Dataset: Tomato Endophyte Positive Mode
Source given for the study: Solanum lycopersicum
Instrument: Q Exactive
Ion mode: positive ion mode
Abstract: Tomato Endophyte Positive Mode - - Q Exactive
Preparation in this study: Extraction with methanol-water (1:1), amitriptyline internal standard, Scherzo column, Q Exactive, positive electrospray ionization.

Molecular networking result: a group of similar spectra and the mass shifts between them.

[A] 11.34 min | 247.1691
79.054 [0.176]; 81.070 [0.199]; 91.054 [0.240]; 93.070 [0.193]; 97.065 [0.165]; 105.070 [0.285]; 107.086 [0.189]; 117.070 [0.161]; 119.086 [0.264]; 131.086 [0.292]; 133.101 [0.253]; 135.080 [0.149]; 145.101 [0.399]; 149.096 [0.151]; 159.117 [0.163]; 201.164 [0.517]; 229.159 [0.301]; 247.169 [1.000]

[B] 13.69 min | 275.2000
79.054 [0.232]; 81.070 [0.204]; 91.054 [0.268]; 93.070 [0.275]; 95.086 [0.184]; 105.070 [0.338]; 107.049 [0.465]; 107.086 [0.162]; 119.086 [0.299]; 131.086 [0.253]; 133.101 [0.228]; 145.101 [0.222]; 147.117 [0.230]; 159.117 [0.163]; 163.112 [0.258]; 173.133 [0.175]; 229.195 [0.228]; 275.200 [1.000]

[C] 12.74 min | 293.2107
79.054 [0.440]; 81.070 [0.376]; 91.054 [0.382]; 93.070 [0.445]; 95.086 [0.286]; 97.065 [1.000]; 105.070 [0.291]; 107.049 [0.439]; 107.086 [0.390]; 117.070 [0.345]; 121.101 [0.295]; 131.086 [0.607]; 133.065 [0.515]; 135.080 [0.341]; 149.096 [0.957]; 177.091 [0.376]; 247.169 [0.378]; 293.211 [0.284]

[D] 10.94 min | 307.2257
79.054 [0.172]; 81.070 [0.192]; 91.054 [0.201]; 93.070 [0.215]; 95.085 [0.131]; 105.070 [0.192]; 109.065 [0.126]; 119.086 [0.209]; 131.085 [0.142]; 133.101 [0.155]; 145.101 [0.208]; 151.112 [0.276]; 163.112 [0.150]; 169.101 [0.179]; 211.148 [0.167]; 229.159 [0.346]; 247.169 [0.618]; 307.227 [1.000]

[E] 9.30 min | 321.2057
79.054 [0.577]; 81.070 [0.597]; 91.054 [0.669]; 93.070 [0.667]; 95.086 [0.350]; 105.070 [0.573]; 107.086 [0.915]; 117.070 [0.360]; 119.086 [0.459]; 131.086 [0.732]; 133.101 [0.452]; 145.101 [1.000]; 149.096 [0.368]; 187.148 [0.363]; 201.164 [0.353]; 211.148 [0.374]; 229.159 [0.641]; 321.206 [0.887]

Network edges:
E vs A: delta m/z 74.037, +C3H6O2
E vs D: delta m/z 13.980, +O -H2
B vs A: delta m/z 28.031, +C2H4
C vs A: delta m/z 46.042, +C2H6O

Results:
E: Level 3: C19H28O4 | [M+H]+ | 3-HYDROXY-4-(SUCCIN-2-YL)-CARYOLANE delta-LACTONE or isomer | CC12CCC3C(CC3(C)C)C3(C1)OC(=O)CC(C(=O)O)C3CC2
A: The ion is C16H23O2+.
D: Best ion formula, uncertain: C19H31O3+.
B: The ion is C18H27O2+. Confidence 1.00.
C: The ion is C18H29O3+.
